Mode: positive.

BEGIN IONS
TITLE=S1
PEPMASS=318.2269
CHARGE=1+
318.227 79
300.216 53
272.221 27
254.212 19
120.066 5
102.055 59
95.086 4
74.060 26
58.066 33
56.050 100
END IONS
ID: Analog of 3-hydroxylauroyl L-2-aminoadipic acid (CCCCCCCCCC(O)CC(=O)NC(CCCC(=O)O)C(=O)O); mass difference -42.0106, -C2H2O. Ion C16H32NO5+, neutral C16H31NO5. The formula is firmer than the structure. Elutes at 239 s.
Fragment ions: 56.050 = C3H6N+; 74.060 = C3H8NO+; 95.086 = C7H11+; 102.055 = C4H8NO2+; 120.066 = C4H10NO3+ (loss of C12H22O2); 254.212 = C15H28NO2+ (loss of CH2O2 + H2O); 272.221 = C15H30NO3+ (loss of CH2O2); 300.216 = C16H30NO4+ (loss of H2O); 318.227 = C16H32NO5+ precursor

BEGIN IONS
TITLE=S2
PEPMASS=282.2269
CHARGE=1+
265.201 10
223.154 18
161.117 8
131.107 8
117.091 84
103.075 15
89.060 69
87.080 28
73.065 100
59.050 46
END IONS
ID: Likely formula C13H28O5 ([M+NH4]+, ion C13H32NO5+). Elutes at 217 s.
Fragment ions: 59.050 = C3H7O+; 73.065 = C4H9O+; 87.080 = C5H11O+ (loss of C8H21NO4); 89.060 = C4H9O2+ (loss of C9H23NO3); 103.075 = C5H11O2+ (loss of C8H21NO3); 117.091 = C6H13O2+ (loss of C7H19NO3); 131.107 = C7H15O2+ (loss of C6H17NO3); 223.154 = C10H23O5+ (loss of C3H9N); 265.201 = C13H29O5+ (loss of NH3)
Chance of each structure for C13H28O5 [M+NH4]+: 3-[3-[3-(3-methoxypropoxy)propoxy]propoxy]propan-1-ol, COCCCOCCCOCCCOCCCO (0.13); CCOCCOCCCOCCCOCCOC (in silico) (0.05); COCCCOCCCOCCCOCCOC (in silico) (0.03); something else (0.79)

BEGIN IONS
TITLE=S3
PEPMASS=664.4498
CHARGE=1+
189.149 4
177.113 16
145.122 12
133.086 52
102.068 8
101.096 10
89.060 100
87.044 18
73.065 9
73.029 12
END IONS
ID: Likely formula C30H62O14 ([M+NH4]+, ion C30H66NO14+). Elutes at 250 s.
Fragment ions: 73.029 = C3H5O2+; 73.065 = C4H9O+; 87.044 = C4H7O2+; 89.060 = C4H9O2+; 101.096 = C6H13O+; 133.086 = C6H13O3+; 145.122 = C8H17O2+; 177.113 = C8H17O4+
Chance of each structure for C30H62O14 [M+NH4]+: CCCCOCCOCCOCCOCCOCCOCCOCCOCCOCCOCCOCCOCCOCCO (in silico) (0.19); CC(C)COCCOCCOCCOCCOCCOCCOCCOCCOCCOCCOCCOCCOCCO (0.05); something else (0.76)

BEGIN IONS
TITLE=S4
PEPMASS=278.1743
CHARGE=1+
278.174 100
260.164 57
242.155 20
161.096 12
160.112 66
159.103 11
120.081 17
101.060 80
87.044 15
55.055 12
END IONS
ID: Likely formula C16H23NO3 ([M+H]+, ion C16H24NO3+). Elutes at 194 s.
Fragment ions: 55.055 = C4H7+; 87.044 = C4H7O2+ (loss of C12H17NO); 101.060 = C5H9O2+ (loss of C11H15NO); 120.081 = C8H10N+ (loss of C8H14O3); 159.103 = C11H13N+•; 160.112 = C11H14N+ (loss of C5H10O3); 161.096 = C11H13O+ (loss of C5H11NO2); 242.155 = C16H20NO+ (loss of 2 H2O); 260.164 = C16H22NO2+ (loss of H2O); 278.174 = C16H24NO3+ precursor

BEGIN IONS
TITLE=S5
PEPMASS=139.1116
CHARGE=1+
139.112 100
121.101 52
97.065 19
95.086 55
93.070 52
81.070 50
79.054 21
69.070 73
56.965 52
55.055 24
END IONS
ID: Composition C9H15O+; not identified further. Elutes at 197 s.
Fragment ions: 55.055 = C4H7+ (loss of C5H8O); 69.070 = C5H9+ (loss of C4H6O); 79.054 = C6H7+ (loss of C3H8O); 81.070 = C6H9+ (loss of C3H6O); 93.070 = C7H9+ (loss of C2H6O); 95.086 = C7H11+ (loss of C2H4O); 97.065 = C6H9O+ (loss of C3H6); 121.101 = C9H13+ (loss of H2O); 139.112 = C9H15O+ precursor

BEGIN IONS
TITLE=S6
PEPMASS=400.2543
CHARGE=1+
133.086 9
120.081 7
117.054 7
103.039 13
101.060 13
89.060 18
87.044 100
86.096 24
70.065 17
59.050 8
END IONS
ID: Composition C17H38NO9+; not identified further. Elutes at 184 s.
Fragment ions: 59.050 = C3H7O+; 87.044 = C4H7O2+; 89.060 = C4H9O2+; 101.060 = C5H9O2+; 103.039 = C4H7O3+; 117.054 = C5H9O3+; 133.086 = C6H13O3+

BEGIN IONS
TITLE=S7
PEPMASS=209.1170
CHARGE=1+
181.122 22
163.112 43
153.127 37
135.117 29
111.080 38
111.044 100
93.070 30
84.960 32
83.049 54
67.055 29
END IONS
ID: Composition C12H17O3+; not identified further. May be an in-source fragment. Elutes at 210 s.
Fragment ions: 67.055 = C5H7+ (loss of C7H10O3); 83.049 = C5H7O+ (loss of C7H10O2); 93.070 = C7H9+ (loss of C5H8O3); 111.044 = C6H7O2+ (loss of C6H10O); 111.080 = C7H11O+ (loss of C5H6O2); 135.117 = C10H15+ (loss of C2H2O3); 153.127 = C10H17O+ (loss of C2O2); 163.112 = C11H15O+ (loss of CH2O2); 181.122 = C11H17O2+ (loss of CO)

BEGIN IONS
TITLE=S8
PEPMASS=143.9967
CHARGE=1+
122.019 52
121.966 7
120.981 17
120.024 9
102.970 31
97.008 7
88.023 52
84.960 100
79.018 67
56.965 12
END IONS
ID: No annotation. Elutes at 201 s.

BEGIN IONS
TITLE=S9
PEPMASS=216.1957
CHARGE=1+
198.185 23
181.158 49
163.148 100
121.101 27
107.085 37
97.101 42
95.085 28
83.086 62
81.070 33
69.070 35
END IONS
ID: Composition C12H26NO2+; not identified further. Elutes at 244 s.
Fragment ions: 69.070 = C5H9+ (loss of C7H17NO2); 81.070 = C6H9+ (loss of C6H17NO2); 83.086 = C6H11+ (loss of C6H15NO2); 95.085 = C7H11+ (loss of C5H15NO2); 97.101 = C7H13+ (loss of C5H13NO2); 107.085 = C8H11+ (loss of C4H15NO2); 121.101 = C9H13+ (loss of C3H13NO2); 163.148 = C12H19+ (loss of 2 H2O + NH3); 181.158 = C12H21O+ (loss of H2O + NH3); 198.185 = C12H24NO+ (loss of H2O)

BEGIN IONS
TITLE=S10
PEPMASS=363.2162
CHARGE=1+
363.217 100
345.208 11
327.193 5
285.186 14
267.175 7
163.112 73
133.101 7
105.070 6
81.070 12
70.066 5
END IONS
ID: Composition C21H31O5+; not identified further. Elutes at 219 s.
Fragment ions: 81.070 = C6H9+; 105.070 = C8H9+; 133.101 = C10H13+; 163.112 = C11H15O+; 267.175 = C19H23O+ (loss of C2H8O4); 285.186 = C19H25O2+ (loss of C2H6O3); 363.217 = C21H31O5+ precursor

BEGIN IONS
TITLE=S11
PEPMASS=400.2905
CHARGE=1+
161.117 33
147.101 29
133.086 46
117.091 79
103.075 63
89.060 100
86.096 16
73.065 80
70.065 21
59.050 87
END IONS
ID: Composition C18H42NO8+; not identified further. Likely class: Organooxygen compounds. Elutes at 207 s.
Fragment ions: 59.050 = C3H7O+; 73.065 = C4H9O+; 89.060 = C4H9O2+; 103.075 = C5H11O2+; 117.091 = C6H13O2+; 133.086 = C6H13O3+; 147.101 = C7H15O3+; 161.117 = C8H17O3+

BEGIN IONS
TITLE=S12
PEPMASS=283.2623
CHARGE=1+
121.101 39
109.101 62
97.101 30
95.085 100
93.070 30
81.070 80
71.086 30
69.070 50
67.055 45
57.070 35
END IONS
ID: Likely formula C18H34O2 ([M+H]+, ion C18H35O2+). Elutes at 315 s.
Fragment ions: 57.070 = C4H9+; 67.055 = C5H7+; 69.070 = C5H9+; 71.086 = C5H11+; 81.070 = C6H9+; 93.070 = C7H9+ (loss of C11H26O2); 95.085 = C7H11+ (loss of C11H24O2); 97.101 = C7H13+ (loss of C11H22O2); 109.101 = C8H13+ (loss of C10H22O2); 121.101 = C9H13+ (loss of C9H22O2)

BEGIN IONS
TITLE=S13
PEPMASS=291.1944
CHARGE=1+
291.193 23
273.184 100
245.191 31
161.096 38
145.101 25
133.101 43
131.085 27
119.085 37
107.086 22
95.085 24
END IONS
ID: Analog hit: 1,7,7-Trimethyl-1,2,3,3a,5a,6,7,8-Octahydrocyclopenta[c]pentalene-4-Carboxylic Acid | CC1CCC2C(C(=O)O)=CC3CC(C)(C)CC132 | [M+H]+ | delta +56.0262 | +C3H4O. So [M+H]+ of C18H26O3. The formula is firmer than the structure. Elutes at 271 s.
Fragment ions: 95.085 = C7H11+ (loss of C11H16O3); 107.086 = C8H11+ (loss of C10H16O3); 119.085 = C9H11+ (loss of C9H16O3); 131.085 = C10H11+ (loss of C8H16O3); 133.101 = C10H13+ (loss of C8H14O3); 145.101 = C11H13+ (loss of C7H14O3); 161.096 = C11H13O+ (loss of C7H14O2); 245.191 = C17H25O+ (loss of CH2O2); 273.184 = C18H25O2+ (loss of H2O); 291.193 = C18H27O3+ precursor

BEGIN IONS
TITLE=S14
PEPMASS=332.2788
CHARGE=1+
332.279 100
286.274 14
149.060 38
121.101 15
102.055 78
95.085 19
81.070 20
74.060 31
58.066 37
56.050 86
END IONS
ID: Likely formula C18H37NO4 ([M+H]+, ion C18H38NO4+). Elutes at 277 s.
Fragment ions: 56.050 = C3H6N+; 58.066 = C3H8N+; 74.060 = C3H8NO+; 81.070 = C6H9+; 95.085 = C7H11+; 102.055 = C4H8NO2+; 121.101 = C9H13+; 286.274 = C17H36NO2+ (loss of CH2O2); 332.279 = C18H38NO4+ precursor

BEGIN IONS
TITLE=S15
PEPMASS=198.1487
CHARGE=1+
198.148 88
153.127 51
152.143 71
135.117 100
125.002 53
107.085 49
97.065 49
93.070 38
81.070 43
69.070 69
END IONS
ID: Ion formula probably C11H20NO2+. Elutes at 214 s.
Fragment ions: 69.070 = C5H9+ (loss of C6H11NO2); 81.070 = C6H9+ (loss of C5H11NO2); 93.070 = C7H9+ (loss of C4H11NO2); 97.065 = C6H9O+ (loss of C5H11NO); 107.085 = C8H11+ (loss of C3H9NO2); 135.117 = C10H15+ (loss of CH5NO2); 152.143 = C10H18N+ (loss of CH2O2); 153.127 = C10H17O+ (loss of CH3NO); 198.148 = C11H20NO2+ precursor

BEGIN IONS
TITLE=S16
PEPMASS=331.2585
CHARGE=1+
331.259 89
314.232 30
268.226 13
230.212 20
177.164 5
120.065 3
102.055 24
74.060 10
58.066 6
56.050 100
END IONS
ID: Likely formula C17H34N2O4 ([M+H]+, ion C17H35N2O4+). Elutes at 233 s.
Fragment ions: 56.050 = C3H6N+; 58.066 = C3H8N+; 74.060 = C3H8NO+; 102.055 = C4H8NO2+; 177.164 = C13H21+ (loss of C4H14N2O4); 230.212 = C13H28NO2+ (loss of C4H7NO2); 268.226 = C16H30NO2+ (loss of CH5NO2); 314.232 = C17H32NO4+ (loss of NH3); 331.259 = C17H35N2O4+ precursor

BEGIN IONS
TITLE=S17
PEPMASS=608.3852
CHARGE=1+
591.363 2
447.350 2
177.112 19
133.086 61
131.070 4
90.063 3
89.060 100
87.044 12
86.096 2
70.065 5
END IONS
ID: Composition C26H58NO14+; not identified further. Elutes at 183 s.
Fragment ions: 87.044 = C4H7O2+; 89.060 = C4H9O2+; 131.070 = C6H11O3+; 133.086 = C6H13O3+; 177.112 = C8H17O4+

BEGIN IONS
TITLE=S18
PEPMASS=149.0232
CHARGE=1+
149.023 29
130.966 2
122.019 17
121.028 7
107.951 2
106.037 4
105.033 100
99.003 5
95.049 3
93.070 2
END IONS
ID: Composition C8H5O3+; not identified further. Elutes at 201 s.
Fragment ions: 105.033 = C7H5O+ (loss of CO2); 121.028 = C7H5O2+ (loss of CO); 149.023 = C8H5O3+ precursor

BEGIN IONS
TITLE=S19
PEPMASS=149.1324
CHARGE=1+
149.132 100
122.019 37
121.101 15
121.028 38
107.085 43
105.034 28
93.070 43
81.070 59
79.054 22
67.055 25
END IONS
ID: Composition C11H17+; not identified further. Elutes at 264 s.
Fragment ions: 67.055 = C5H7+ (loss of C6H10); 79.054 = C6H7+ (loss of C5H10); 81.070 = C6H9+ (loss of C5H8); 93.070 = C7H9+ (loss of C4H8); 107.085 = C8H11+ (loss of C3H6); 121.101 = C9H13+ (loss of C2H4); 149.132 = C11H17+ precursor

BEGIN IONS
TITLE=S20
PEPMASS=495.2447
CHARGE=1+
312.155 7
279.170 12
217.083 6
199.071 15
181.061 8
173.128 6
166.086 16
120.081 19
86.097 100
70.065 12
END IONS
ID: Likely formula C23H34N4O8 ([M+H]+, ion C23H35N4O8+). Elutes at 184 s.
Fragment ions: 70.065 = C4H8N+; 86.097 = C5H12N+; 120.081 = C8H10N+; 166.086 = C9H12NO2+; 173.128 = C8H17N2O2+; 181.061 = C8H9N2O3+; 199.071 = C8H11N2O4+; 217.083 = C8H13N2O5+; 279.170 = C15H23N2O3+; 312.155 = C14H22N3O5+ (loss of C9H13NO3)
Chance of each structure for C23H34N4O8 [M+H]+: CC(C)CC(NC(=O)C(CO)NC(=O)C(N)CCC(=O)O)C(=O)NC(Cc1ccccc1)C(=O)O (in silico) (0.20); something else (0.80)

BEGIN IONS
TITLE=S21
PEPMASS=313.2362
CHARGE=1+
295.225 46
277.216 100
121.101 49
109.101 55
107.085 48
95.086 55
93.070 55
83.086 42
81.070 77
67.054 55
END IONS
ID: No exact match. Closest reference: FA 18:2;O3 ([M+H-H2O]+ 311.2217), shifted by +2.0157 (+H2). Ion formula C18H33O4+. Reads as two more hydrogens (a reduced form). Treat the relationship as a lead only. Elutes at 263 s.
Fragment ions: 67.054 = C5H7+; 81.070 = C6H9+; 83.086 = C6H11+; 93.070 = C7H9+; 95.086 = C7H11+; 107.085 = C8H11+; 109.101 = C8H13+; 121.101 = C9H13+ (loss of C9H20O4); 277.216 = C18H29O2+ (loss of 2 H2O)

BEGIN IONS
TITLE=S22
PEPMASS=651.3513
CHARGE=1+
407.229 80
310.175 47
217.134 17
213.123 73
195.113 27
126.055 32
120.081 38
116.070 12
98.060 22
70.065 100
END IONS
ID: Likely formula C34H46N6O7 ([M+H]+, ion C34H47N6O7+). Likely class: Polypeptides. Elutes at 180 s.
Fragment ions: 70.065 = C4H8N+; 98.060 = C5H8NO+; 116.070 = C5H10NO2+; 120.081 = C8H10N+; 126.055 = C6H8NO2+; 195.113 = C10H15N2O2+; 213.123 = C10H17N2O3+; 217.134 = C13H17N2O+; 310.175 = C15H24N3O4+; 407.229 = C20H31N4O5+
Chance of each structure for C34H46N6O7 [M+H]+: NC(Cc1ccccc1)C(=O)N1CCCC1C(=O)N1CCCC1C(=O)N1CCCC1C(=O)N1CCCC1C(=O)N1CCCC1C(=O)O (in silico) (0.15); something else (0.85)

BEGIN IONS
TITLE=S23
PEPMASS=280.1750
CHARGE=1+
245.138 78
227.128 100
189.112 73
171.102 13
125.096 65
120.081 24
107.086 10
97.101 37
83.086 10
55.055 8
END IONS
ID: Composition C12H26NO6+; not identified further. Elutes at 187 s.
Fragment ions: 55.055 = C4H7+; 83.086 = C6H11+ (loss of C6H15NO6); 97.101 = C7H13+ (loss of C5H13NO6); 107.086 = C8H11+ (loss of C4H15NO6); 125.096 = C8H13O+ (loss of C4H13NO5); 171.102 = C9H15O3+ (loss of C3H11NO3); 189.112 = C9H17O4+ (loss of C3H9NO2); 227.128 = C12H19O4+ (loss of 2 H2O + NH3); 245.138 = C12H21O5+ (loss of H2O + NH3)

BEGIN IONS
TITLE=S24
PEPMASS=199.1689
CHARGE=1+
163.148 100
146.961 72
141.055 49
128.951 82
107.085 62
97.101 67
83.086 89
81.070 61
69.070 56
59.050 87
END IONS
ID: Composition C12H23O2+; not identified further. Elutes at 279 s.
Fragment ions: 59.050 = C3H7O+ (loss of C9H16O); 69.070 = C5H9+ (loss of C7H14O2); 81.070 = C6H9+ (loss of C6H14O2); 83.086 = C6H11+ (loss of C6H12O2); 97.101 = C7H13+ (loss of C5H10O2); 107.085 = C8H11+ (loss of C4H12O2); 163.148 = C12H19+ (loss of 2 H2O)

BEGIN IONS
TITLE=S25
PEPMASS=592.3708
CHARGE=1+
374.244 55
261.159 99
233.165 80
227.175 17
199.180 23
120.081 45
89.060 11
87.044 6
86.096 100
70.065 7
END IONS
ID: Likely formula C30H49N5O7 ([M+H]+, ion C30H50N5O7+). Elutes at 218 s.
Fragment ions: 70.065 = C4H8N+; 86.096 = C5H12N+; 87.044 = C4H7O2+; 120.081 = C8H10N+; 199.180 = C11H23N2O+; 227.175 = C12H23N2O2+; 233.165 = C14H21N2O+; 261.159 = C15H21N2O2+; 374.244 = C21H32N3O3+

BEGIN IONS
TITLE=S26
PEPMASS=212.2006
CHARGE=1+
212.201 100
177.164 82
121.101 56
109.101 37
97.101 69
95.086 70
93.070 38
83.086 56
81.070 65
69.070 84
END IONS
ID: Composition C13H26NO+; not identified further. Elutes at 268 s.
Fragment ions: 69.070 = C5H9+ (loss of C8H17NO); 81.070 = C6H9+ (loss of C7H17NO); 83.086 = C6H11+ (loss of C7H15NO); 93.070 = C7H9+ (loss of C6H17NO); 95.086 = C7H11+ (loss of C6H15NO); 97.101 = C7H13+ (loss of C6H13NO); 109.101 = C8H13+ (loss of C5H13NO); 177.164 = C13H21+ (loss of H2O + NH3); 212.201 = C13H26NO+ precursor

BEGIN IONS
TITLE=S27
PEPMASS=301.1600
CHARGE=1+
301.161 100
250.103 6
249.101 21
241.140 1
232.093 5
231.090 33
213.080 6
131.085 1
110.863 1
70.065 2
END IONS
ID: No annotation. Elutes at 198 s.

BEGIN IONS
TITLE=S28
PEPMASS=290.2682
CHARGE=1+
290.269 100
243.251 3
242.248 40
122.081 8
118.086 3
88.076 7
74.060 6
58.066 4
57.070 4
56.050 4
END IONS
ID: Likely formula C16H35NO3 ([M+H]+, ion C16H36NO3+). Likely class: Organonitrogen compounds. Elutes at 301 s.
Fragment ions: 56.050 = C3H6N+; 57.070 = C4H9+; 58.066 = C3H8N+; 74.060 = C3H8NO+; 88.076 = C4H10NO+; 118.086 = C5H12NO2+ (loss of C11H24O); 122.081 = C4H12NO3+ (loss of C12H24); 242.248 = C15H32NO+ (loss of CH4O2); 290.269 = C16H36NO3+ precursor
Chance of each structure for C16H35NO3 [M+H]+: N,N-bis(2-hydroxyethyl)dodecan-1-amine oxide, CCCCCCCCCCCC[N+]([O-])(CCO)CCO (0.49); something else (0.51)

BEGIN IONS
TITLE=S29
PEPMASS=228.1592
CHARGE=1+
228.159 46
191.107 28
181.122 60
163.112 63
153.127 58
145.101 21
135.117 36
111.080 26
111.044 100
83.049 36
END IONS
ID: Composition C12H22NO3+; not identified further. Elutes at 210 s.
Fragment ions: 83.049 = C5H7O+ (loss of C7H15NO2); 111.044 = C6H7O2+ (loss of C6H15NO); 111.080 = C7H11O+ (loss of C5H11NO2); 135.117 = C10H15+ (loss of C2H7NO3); 145.101 = C11H13+ (loss of CH9NO3); 153.127 = C10H17O+ (loss of C2H5NO2); 163.112 = C11H15O+ (loss of CH7NO2); 181.122 = C11H17O2+ (loss of CH5NO); 228.159 = C12H22NO3+ precursor

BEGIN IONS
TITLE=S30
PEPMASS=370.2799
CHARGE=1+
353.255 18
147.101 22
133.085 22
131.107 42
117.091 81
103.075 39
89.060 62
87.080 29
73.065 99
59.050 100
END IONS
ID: Likely formula C17H36O7 ([M+NH4]+, ion C17H40NO7+). Elutes at 218 s.
Fragment ions: 59.050 = C3H7O+; 73.065 = C4H9O+; 87.080 = C5H11O+; 89.060 = C4H9O2+; 103.075 = C5H11O2+; 117.091 = C6H13O2+; 131.107 = C7H15O2+; 133.085 = C6H13O3+; 147.101 = C7H15O3+
Chance of each structure for C17H36O7 [M+NH4]+: CCCOCCOCCOCCOCCOCCOCCOCC (0.13); something else (0.87)

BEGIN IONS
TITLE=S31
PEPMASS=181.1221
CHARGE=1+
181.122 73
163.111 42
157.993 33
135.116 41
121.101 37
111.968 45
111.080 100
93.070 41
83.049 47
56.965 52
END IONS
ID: Composition C11H17O2+; not identified further. Elutes at 210 s.
Fragment ions: 83.049 = C5H7O+ (loss of C6H10O); 93.070 = C7H9+ (loss of C4H8O2); 111.080 = C7H11O+ (loss of C4H6O); 121.101 = C9H13+ (loss of C2H4O2); 135.116 = C10H15+ (loss of CH2O2); 163.111 = C11H15O+ (loss of H2O); 181.122 = C11H17O2+ precursor

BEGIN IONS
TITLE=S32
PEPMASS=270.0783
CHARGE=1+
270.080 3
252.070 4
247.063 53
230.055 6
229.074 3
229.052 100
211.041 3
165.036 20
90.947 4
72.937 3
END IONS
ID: Not annotated. Elutes at 199 s.

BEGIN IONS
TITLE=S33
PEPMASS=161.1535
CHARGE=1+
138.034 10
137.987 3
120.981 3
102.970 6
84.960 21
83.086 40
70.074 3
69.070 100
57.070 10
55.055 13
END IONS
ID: Likely formula C9H20O2 ([M+H]+, ion C9H21O2+). Elutes at 203 s.
Fragment ions: 55.055 = C4H7+ (loss of C5H14O2); 57.070 = C4H9+ (loss of C5H12O2); 69.070 = C5H9+ (loss of C4H12O2); 83.086 = C6H11+ (loss of C3H10O2)
Chance of each structure for C9H20O2 [M+H]+: 1,9-Nonanediol, OCCCCCCCCCO (0.10); something else (0.90)

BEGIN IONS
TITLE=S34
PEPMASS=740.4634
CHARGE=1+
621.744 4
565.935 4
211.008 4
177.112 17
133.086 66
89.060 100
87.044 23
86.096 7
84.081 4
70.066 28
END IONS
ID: Composition C32H70NO17+; not identified further. Likely class: Organooxygen compounds. Elutes at 197 s.
Fragment ions: 87.044 = C4H7O2+; 89.060 = C4H9O2+; 133.086 = C6H13O3+; 177.112 = C8H17O4+; 211.008 = C5H7O9+

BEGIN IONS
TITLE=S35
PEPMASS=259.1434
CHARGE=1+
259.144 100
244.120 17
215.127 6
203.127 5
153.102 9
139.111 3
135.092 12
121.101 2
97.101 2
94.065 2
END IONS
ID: Likely formula C15H18N2O2 ([M+H]+, ion C15H19N2O2+). Elutes at 211 s.
Fragment ions: 94.065 = C6H8N+ (loss of C9H11NO2); 97.101 = C7H13+ (loss of C8H6N2O2); 121.101 = C9H13+ (loss of C6H6N2O2); 135.092 = C8H11N2+ (loss of C7H8O2); 139.111 = C9H15O+ (loss of C6H4N2O); 153.102 = C8H13N2O+ (loss of C7H6O); 244.120 = C14H16N2O2+•; 259.144 = C15H19N2O2+ precursor
Chance of each structure for C15H18N2O2 [M+H]+: COc1cc(Cc2nc(C)c(C)nc2C)ccc1O (in silico) (0.13); COc1ccc(Cc2nc(C)c(C)nc2C)cc1O (in silico) (0.04); something else (0.83)

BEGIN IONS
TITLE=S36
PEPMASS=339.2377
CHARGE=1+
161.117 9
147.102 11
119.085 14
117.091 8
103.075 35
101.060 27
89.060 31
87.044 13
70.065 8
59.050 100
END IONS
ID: Likely formula C16H34O7 ([M+H]+, ion C16H35O7+). Likely class: Organooxygen compounds. Elutes at 189 s.
Fragment ions: 59.050 = C3H7O+; 87.044 = C4H7O2+; 89.060 = C4H9O2+; 101.060 = C5H9O2+; 103.075 = C5H11O2+; 117.091 = C6H13O2+; 119.085 = C9H11+; 147.102 = C7H15O3+ (loss of C9H20O4); 161.117 = C8H17O3+ (loss of C8H18O4)

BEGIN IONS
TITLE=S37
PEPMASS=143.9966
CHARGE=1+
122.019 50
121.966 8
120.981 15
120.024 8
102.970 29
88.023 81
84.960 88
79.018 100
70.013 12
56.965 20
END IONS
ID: Not annotated. Elutes at 232 s.

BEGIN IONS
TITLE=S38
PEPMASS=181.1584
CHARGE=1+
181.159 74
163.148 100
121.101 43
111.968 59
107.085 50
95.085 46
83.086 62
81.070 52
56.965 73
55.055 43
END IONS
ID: Composition C12H21O+; not identified further. Elutes at 279 s.
Fragment ions: 55.055 = C4H7+ (loss of C8H14O); 81.070 = C6H9+ (loss of C6H12O); 83.086 = C6H11+ (loss of C6H10O); 95.085 = C7H11+ (loss of C5H10O); 107.085 = C8H11+ (loss of C4H10O); 121.101 = C9H13+ (loss of C3H8O); 163.148 = C12H19+ (loss of H2O); 181.159 = C12H21O+ precursor

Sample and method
Organism or sample type: Homo sapiens
MS platform: Q Exactive
Preparation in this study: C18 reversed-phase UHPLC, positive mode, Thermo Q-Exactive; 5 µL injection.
Run details: time: 19:00; method: C18 reversed-phase, positive mode, Q Exactive
Project: SEED - - part 1 Jan 2018
Keywords: SEED, Human
Repository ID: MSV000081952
